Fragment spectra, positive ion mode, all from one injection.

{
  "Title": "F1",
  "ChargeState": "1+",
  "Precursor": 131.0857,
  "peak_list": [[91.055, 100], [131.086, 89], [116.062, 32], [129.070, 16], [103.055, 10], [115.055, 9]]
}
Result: Ion formula C10H11+; adduct and structure open. (p = 1.00). Energy setting: 27.5.

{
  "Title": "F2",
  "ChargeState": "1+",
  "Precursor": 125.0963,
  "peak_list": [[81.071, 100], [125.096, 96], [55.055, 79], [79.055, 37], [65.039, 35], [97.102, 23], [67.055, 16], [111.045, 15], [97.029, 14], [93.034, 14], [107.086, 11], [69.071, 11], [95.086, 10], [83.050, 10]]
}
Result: Ion formula C8H13O+; adduct and structure open. (p = 1.00). Energy setting: 27.5.

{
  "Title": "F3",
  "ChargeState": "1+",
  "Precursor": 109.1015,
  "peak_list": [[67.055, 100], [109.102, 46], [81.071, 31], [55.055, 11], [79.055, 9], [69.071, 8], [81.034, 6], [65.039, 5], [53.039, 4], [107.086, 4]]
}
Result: Ion formula C8H13+; adduct and structure open. (p = 1.00). Energy setting: 27.5.

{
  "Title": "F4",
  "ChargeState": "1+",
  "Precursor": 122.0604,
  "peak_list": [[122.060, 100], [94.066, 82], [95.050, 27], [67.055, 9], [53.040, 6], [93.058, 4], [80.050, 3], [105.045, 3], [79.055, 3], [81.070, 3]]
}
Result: C7H8NO+; most likely C7H7NO as [M+H]+. No structure assigned. (p = 0.96). Energy setting: 27.5.
Chance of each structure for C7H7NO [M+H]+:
- Formanilide, O=CNc1ccccc1, p=0.42
- 4-Aminobenzaldehyde, Nc1ccc(C=O)cc1, p=0.12
- something else, p=0.46

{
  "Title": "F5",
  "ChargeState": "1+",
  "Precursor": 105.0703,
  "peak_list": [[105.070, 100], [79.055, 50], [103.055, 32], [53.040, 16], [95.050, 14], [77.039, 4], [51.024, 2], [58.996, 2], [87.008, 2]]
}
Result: Ion formula C8H9+; adduct and structure open. (p = 1.00). Energy setting: 27.5.

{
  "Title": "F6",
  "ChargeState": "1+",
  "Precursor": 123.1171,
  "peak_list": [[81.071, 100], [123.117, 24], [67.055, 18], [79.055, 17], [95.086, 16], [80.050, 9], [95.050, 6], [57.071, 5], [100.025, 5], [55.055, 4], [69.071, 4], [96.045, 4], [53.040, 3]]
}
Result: Ion formula C9H15+; adduct and structure open. (p = 1.00). Energy setting: 27.5.

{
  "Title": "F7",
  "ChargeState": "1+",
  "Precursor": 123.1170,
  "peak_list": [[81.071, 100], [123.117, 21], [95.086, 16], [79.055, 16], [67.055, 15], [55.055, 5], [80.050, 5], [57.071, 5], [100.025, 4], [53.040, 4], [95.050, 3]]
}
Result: Ion formula C9H15+; adduct and structure open. (p = 1.00). Energy setting: 27.5.

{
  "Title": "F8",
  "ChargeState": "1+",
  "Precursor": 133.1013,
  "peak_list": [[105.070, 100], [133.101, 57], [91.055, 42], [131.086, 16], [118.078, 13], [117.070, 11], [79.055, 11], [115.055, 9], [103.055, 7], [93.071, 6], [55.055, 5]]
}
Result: Ion formula C10H13+; adduct and structure open. (p = 1.00). Energy setting: 27.5.

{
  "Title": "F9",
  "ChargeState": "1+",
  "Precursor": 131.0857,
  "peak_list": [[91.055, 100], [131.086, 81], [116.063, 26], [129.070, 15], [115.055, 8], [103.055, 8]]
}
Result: Ion formula C10H11+; adduct and structure open. (p = 1.00). Energy setting: 27.5.

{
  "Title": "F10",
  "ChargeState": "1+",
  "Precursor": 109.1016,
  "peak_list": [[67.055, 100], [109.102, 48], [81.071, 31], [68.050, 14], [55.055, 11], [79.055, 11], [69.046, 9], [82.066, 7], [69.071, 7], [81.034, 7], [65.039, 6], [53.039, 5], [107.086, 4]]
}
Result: Ion formula C8H13+; adduct and structure open. (p = 1.00). Energy setting: 27.5.

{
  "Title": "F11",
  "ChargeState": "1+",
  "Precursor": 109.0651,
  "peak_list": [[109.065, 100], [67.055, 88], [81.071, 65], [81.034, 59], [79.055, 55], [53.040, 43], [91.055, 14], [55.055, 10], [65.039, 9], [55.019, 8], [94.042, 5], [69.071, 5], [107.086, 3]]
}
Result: C7H9O+; most likely C7H8O as [M+H]+. No structure assigned. (p = 0.97). Energy setting: 27.5.

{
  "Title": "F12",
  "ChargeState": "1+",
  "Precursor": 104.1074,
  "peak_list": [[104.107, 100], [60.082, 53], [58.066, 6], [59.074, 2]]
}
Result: [M]+ of C5H14NO: Choline, C[N+](C)(C)CCO. (p = 0.93). Energy setting: 27.5.
Chance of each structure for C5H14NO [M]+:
- Choline, C[N+](C)(C)CCO, p=0.93
- something else, p=0.07

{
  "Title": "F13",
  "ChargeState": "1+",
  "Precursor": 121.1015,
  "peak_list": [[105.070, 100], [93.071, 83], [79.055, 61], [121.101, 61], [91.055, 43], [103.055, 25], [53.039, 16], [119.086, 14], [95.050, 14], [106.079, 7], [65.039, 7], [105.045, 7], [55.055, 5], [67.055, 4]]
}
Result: Ion formula C9H13+; adduct and structure open. (p = 1.00). Energy setting: 27.5.
Chance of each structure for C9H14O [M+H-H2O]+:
- cyclonona-2,6-dien-1-ol, OC1C=CCCC=CCC1, p=0.06
- nona-3,5,7-trien-2-ol, CC=CC=CC=CC(C)O, p=0.03
- something else, p=0.91

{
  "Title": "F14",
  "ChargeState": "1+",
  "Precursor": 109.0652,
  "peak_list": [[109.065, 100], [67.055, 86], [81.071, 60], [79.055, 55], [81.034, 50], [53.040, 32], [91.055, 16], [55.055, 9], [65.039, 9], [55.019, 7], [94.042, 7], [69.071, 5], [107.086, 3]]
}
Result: C7H9O+; most likely C7H8O as [M+H]+. No structure assigned. (p = 0.97). Energy setting: 27.5.

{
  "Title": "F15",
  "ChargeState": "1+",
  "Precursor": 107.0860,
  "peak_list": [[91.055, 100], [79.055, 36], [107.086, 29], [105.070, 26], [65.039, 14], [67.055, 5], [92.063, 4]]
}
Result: Ion formula C8H11+; adduct and structure open. (p = 1.00). Energy setting: 27.5.
Chance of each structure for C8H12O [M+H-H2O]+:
- 2,5-dimethylcyclohexa-2,4-dien-1-ol, CC1=CC=C(C)C(O)C1, p=0.07
- 1,5-dimethylcyclohexa-2,4-dien-1-ol, CC1=CC=CC(C)(O)C1, p=0.06
- 1,4-dimethylcyclohexa-2,4-dien-1-ol, CC1=CCC(C)(O)C=C1, p=0.05
- something else, p=0.82

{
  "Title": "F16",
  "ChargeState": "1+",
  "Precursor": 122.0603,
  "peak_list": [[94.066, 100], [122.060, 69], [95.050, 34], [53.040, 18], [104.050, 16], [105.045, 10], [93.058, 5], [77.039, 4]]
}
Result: C7H8NO+; most likely C7H7NO as [M+H]+. No structure assigned. Likely class: Benzene and substituted derivatives. (p = 0.96). Energy setting: 27.5.
Chance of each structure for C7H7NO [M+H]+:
- Formanilide, O=CNc1ccccc1, p=0.42
- 4-Aminobenzaldehyde, Nc1ccc(C=O)cc1, p=0.12
- something else, p=0.46

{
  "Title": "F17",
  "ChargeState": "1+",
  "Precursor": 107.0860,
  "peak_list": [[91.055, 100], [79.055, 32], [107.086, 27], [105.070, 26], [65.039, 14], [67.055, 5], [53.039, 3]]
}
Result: Ion formula C8H11+; adduct and structure open. (p = 1.00). Energy setting: 27.5.
Chance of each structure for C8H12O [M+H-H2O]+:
- 2,5-dimethylcyclohexa-2,4-dien-1-ol, CC1=CC=C(C)C(O)C1, p=0.07
- 1,5-dimethylcyclohexa-2,4-dien-1-ol, CC1=CC=CC(C)(O)C1, p=0.06
- 1,4-dimethylcyclohexa-2,4-dien-1-ol, CC1=CCC(C)(O)C=C1, p=0.05
- something else, p=0.82

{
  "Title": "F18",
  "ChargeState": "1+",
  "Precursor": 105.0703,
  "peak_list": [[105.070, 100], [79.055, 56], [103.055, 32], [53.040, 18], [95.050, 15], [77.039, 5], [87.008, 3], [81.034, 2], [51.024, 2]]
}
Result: Ion formula C8H9+; adduct and structure open. (p = 1.00). Energy setting: 27.5.

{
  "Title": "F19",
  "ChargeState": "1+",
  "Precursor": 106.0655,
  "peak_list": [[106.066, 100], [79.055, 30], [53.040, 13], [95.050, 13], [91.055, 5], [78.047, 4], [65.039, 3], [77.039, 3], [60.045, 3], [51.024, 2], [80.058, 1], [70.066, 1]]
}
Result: Ion formula C7H8N+; adduct and structure open. (p = 0.99). Energy setting: 27.5.

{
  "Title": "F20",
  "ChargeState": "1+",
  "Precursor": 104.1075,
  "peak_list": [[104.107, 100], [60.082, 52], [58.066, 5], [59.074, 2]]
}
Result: [M]+ of C5H14NO: Choline, C[N+](C)(C)CCO. (p = 0.93). Energy setting: 27.5.
Chance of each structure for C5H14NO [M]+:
- Choline, C[N+](C)(C)CCO, p=0.93
- something else, p=0.07

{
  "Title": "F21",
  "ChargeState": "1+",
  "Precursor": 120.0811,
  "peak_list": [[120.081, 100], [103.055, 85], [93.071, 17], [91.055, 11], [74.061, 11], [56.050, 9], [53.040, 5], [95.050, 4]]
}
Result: Level 2: Phenylethanolamine | C8H11NO | [M+H-H2O]+ | NCC(O)c1ccccc1. Energy setting: 27.5.

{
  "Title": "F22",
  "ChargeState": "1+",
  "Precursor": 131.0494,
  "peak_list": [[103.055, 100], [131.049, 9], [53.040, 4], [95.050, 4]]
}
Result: Ion formula C9H7O+; adduct and structure open. (p = 1.00). Energy setting: 27.5.

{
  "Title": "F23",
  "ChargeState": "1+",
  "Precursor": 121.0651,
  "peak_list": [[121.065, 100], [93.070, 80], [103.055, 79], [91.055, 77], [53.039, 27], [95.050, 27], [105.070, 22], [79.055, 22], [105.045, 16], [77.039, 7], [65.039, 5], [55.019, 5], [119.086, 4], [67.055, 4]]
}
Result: Ion formula C8H9O+; adduct and structure open. (p = 1.00). Energy setting: 27.5.

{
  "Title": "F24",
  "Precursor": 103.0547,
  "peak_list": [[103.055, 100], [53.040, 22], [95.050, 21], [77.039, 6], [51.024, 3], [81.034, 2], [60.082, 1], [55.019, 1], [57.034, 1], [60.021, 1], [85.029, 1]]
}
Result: Not annotated. Energy setting: 27.5.

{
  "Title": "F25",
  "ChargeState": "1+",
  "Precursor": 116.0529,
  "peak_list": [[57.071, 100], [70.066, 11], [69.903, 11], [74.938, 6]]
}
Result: C5H10NS+; most likely C5H9NS as [M+H]+. No structure assigned. (p = 0.98). Energy setting: 27.5.
Chance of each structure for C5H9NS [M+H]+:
- Isobutyl isothiocyanate, CC(C)CN=C=S, p=0.44
- Butyl isothiocyanate, CCCCN=C=S, p=0.06
- 2-isothiocyanatobutane, CCC(C)N=C=S, p=0.05
- something else, p=0.45

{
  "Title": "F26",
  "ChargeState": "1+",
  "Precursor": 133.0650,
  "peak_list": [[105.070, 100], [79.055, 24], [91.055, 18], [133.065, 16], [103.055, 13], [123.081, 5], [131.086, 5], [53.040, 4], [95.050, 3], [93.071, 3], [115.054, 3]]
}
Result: Ion formula C9H9O+; adduct and structure open. (p = 1.00). Energy setting: 27.5.

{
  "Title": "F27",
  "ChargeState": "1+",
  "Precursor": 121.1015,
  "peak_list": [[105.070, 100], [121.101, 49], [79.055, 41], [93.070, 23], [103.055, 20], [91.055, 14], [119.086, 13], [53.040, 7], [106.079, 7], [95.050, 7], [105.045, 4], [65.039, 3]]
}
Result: Ion formula C9H13+; adduct and structure open. Likely class: Benzene and substituted derivatives. (p = 1.00). Energy setting: 27.5.

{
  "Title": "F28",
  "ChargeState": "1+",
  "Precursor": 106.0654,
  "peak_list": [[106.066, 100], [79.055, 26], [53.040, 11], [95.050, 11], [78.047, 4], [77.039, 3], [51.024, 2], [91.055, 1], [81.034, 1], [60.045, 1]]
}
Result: Ion formula C7H8N+; adduct and structure open. (p = 0.99). Energy setting: 27.5.

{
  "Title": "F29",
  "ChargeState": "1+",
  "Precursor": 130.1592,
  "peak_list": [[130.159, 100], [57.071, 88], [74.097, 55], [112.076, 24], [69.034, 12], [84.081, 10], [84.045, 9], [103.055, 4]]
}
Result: Ion formula C8H20N+; adduct and structure open. (p = 0.99). Energy setting: 27.5.

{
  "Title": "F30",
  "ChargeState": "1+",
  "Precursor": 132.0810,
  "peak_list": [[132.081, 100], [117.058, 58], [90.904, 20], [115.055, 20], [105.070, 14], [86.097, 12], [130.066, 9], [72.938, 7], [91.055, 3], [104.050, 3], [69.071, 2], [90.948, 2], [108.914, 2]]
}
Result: Ion formula C9H10N+; adduct and structure open. Likely class: Indoles and derivatives. (p = 1.00). Energy setting: 27.5.

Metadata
Organism listed for the study: Adiantum capillus-veneris
Acquired on: Q Exactive
Dataset: Reference metabolome of Adiantum capillus-veneris, several tissues, redundant spectra removed
